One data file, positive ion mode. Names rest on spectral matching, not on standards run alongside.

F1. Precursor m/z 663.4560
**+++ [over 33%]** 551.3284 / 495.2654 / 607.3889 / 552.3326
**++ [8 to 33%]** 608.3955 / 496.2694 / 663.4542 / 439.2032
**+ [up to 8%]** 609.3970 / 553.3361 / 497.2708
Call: Putatively Tris(2,4-di-tert-butylphenyl)phosphate (C42H63O4P, [M+H]+): CC(C)(C)c1ccc(OP(=O)(Oc2ccc(C(C)(C)C)cc2C(C)(C)C)Oc2ccc(C(C)(C)C)cc2C(C)(C)C)c(C(C)(C)C)c1. Belongs to Organic acids and derivatives > Organic phosphoric acids and derivatives. Eluted at 474 s.
Fragment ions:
  439.2032 C26H32O4P+
  495.2654 C30H40O4P+ (C12H24 lost)
  551.3284 C34H48O4P+ (C8H16 lost)
  663.4542 C42H64O4P+ (precursor)

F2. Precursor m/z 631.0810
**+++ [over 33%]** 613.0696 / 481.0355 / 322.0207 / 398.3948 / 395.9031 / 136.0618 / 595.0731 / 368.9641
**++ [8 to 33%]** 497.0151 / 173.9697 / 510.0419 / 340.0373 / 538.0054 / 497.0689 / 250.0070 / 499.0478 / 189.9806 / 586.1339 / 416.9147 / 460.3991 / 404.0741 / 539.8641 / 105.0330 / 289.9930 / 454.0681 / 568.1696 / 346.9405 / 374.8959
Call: Best formula C17H20ClFN8O15 as [M+H]+; not identified further. Eluted at 58 s.
Fragment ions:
  105.0330 C7H5O+
  136.0618 C5H6N5+
  173.9697 C4HClN3O3+
  497.0151 C16H9ClFN7O9+•
  613.0696 C17H19ClFN8O14+ (H2O lost)

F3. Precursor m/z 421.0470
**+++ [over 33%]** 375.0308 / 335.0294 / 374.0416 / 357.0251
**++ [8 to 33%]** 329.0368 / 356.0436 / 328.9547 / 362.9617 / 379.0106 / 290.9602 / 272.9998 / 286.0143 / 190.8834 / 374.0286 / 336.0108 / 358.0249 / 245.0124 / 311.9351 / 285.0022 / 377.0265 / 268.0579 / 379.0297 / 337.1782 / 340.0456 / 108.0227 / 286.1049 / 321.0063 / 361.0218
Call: Best formula C19H11F3N2O4S as [M+H]+; not identified further. Eluted at 43 s.
Fragment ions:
  358.0249 C14H9F3N2O4S+•
  361.0218 C17H9F2NO4S+•
  374.0286 C18H10F2NO4S+ (CH2FN lost)
  374.0416 C19H12F2O4S+•

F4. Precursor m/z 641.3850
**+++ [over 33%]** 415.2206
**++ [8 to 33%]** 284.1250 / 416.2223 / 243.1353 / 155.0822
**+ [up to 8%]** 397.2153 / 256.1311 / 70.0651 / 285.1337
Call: Likely formula C30H52N6O9 ([M+H]+, ion C30H53N6O9+). Confidence 0.93. Eluted at 175 s.
Fragment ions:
  155.0822 C7H11N2O2+
  284.1250 C12H18N3O5+
  415.2206 C18H31N4O7+

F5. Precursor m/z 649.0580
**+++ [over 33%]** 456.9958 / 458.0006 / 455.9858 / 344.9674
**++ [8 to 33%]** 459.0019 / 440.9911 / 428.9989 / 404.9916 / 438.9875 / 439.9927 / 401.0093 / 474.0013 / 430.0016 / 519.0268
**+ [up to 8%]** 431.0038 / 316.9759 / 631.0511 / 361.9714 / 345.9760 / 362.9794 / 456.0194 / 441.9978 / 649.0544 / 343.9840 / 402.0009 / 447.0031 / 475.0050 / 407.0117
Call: Formula only (level 4): C16H15F3N8O17, [M+H]+. Eluted at 118 s.
Fragment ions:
  519.0268 C11H12FN6O17+ (C5H4F2N2 lost)
  631.0511 C16H14F3N8O16+ (H2O lost)
  649.0544 C16H16F3N8O17+ (precursor)

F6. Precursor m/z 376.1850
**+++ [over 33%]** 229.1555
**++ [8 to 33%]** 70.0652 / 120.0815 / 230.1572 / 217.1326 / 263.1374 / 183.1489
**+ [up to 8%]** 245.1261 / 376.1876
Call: Likely formula C19H25N3O5 ([M+H]+, ion C19H26N3O5+). Class: Polypeptides. Confidence 0.95. Eluted at 173 s.
Candidates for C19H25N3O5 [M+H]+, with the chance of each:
  CC(=O)NC(C)C(=O)N1CCCC1C(=O)NC(Cc1ccccc1)C(=O)O (in silico) (0.16)
  other (0.84)
Fragment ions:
  70.0652 C4H8N+
  120.0815 C8H10N+
  183.1489 C10H19N2O+ (C9H7NO4 lost)
  229.1555 C11H21N2O3+ (C8H5NO2 lost)
  376.1876 C19H26N3O5+ (precursor)

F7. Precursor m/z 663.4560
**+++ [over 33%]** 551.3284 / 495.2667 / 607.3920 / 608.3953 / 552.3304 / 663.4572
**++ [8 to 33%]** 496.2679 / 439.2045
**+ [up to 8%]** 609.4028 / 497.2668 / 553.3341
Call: [M+H]+ of Tris(2,4-di-tert-butylphenyl)phosphate (C42H63O4P); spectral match. CC(C)(C)c1ccc(OP(=O)(Oc2ccc(C(C)(C)C)cc2C(C)(C)C)Oc2ccc(C(C)(C)C)cc2C(C)(C)C)c(C(C)(C)C)c1. Belongs to Organic acids and derivatives > Organic phosphoric acids and derivatives. Eluted at 475 s.
Fragment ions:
  439.2045 C26H32O4P+
  495.2667 C30H40O4P+ (C12H24 lost)
  551.3284 C34H48O4P+ (C8H16 lost)
  607.3920 C38H56O4P+ (C4H8 lost)
  663.4572 C42H64O4P+ (precursor)

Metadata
Source: Lecanicillium psalliotae
Mass spectrometer: Xevo TQ MS
Study design: Pure cultures of the hyperparasitic fungus Lecanicillium psalliotae were grown on different solid substrates (oats, brown rice, white rice, coffee) to compare their metabolite profiles. Runs include blanks and a pooled QC.
Medium: oats
Strain: H35
Dataset: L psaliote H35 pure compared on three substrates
Keywords: Hyperparasite fungi
